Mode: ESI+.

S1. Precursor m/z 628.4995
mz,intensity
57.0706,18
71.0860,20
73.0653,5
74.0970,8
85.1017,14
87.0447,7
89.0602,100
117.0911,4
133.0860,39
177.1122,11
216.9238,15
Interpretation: C32H70NO10+; most likely C32H66O10 as [M+NH4]+. No structure assigned. Class: Organooxygen compounds. Estimated probability 0.95. Retention 10.9 min.
Fragment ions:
  57.0706 C4H9+
  71.0860 C5H11+
  73.0653 C4H9O+
  85.1017 C6H13+
  87.0447 C4H7O2+
  89.0602 C4H9O2+
  117.0911 C6H13O2+
  133.0860 C6H13O3+
  177.1122 C8H17O4+
Possible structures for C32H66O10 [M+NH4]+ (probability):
  CCCCCCCCCCCCCCOCCOCCOCCOCCOCCOCCOCCOCCOCCO: 50%
  something else: 50%

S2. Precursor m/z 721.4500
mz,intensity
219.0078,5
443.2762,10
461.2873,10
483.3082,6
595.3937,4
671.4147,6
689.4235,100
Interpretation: C38H66NaO11+; most likely C38H66O11 as [M+Na]+. No structure assigned. Estimated probability 0.91. Retention 11.1 min.
Fragment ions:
  443.2762 C25H40NaO5+
  461.2873 C25H42NaO6+
  483.3082 C28H44NaO5+
  689.4235 C37H62NaO10+

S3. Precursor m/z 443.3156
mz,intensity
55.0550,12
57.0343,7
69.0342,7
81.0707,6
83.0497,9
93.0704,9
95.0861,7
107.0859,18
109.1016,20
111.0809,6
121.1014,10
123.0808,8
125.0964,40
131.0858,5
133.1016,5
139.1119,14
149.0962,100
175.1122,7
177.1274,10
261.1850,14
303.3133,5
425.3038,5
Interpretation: The ion is C28H43O4+. Estimated probability 0.92. Retention 11.5 min.
Fragment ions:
  55.0550 C4H7+
  57.0343 C3H5O+
  69.0342 C4H5O+
  81.0707 C6H9+
  83.0497 C5H7O+
  93.0704 C7H9+
  95.0861 C7H11+
  107.0859 C8H11+
  109.1016 C8H13+
  111.0809 C7H11O+
  121.1014 C9H13+
  123.0808 C8H11O+
  125.0964 C8H13O+
  131.0858 C10H11+
  133.1016 C10H13+
  139.1119 C9H15O+
  149.0962 C10H13O+
  175.1122 C12H15O+
  177.1274 C12H17O+
  261.1850 C17H25O2+

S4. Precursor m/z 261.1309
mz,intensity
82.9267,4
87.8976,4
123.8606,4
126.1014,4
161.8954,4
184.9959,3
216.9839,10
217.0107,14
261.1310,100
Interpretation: No confident match or formula. Retention 12.4 min.

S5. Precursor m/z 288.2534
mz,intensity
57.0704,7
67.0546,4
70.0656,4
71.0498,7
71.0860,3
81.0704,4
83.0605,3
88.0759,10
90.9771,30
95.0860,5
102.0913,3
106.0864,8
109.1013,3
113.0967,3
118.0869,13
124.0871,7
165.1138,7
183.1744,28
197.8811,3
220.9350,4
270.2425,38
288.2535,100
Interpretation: The ion is C16H34NO3+. Estimated probability 0.99. Retention 13.9 min.
Fragment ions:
  57.0704 C4H9+
  67.0546 C5H7+
  70.0656 C4H8N+
  71.0498 C4H7O+
  71.0860 C5H11+
  81.0704 C6H9+
  88.0759 C4H10NO+
  95.0860 C7H11+
  102.0913 C5H12NO+
  106.0864 C4H12NO2+
  109.1013 C8H13+
  113.0967 C7H13O+
  118.0869 C5H12NO2+
  183.1744 C12H23O+
  270.2425 C16H32NO2+
  288.2535 C16H34NO3+ precursor

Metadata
Instrument: Q Exactive HF
Preparation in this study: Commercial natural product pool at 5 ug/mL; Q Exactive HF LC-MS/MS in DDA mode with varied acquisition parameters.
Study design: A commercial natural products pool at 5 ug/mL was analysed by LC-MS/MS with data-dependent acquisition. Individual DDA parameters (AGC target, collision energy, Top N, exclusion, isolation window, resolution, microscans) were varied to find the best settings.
Sample metadata: method: DDA, apex trigger on; dose: 5 ug/mL; material: commercial natural products pool
Title: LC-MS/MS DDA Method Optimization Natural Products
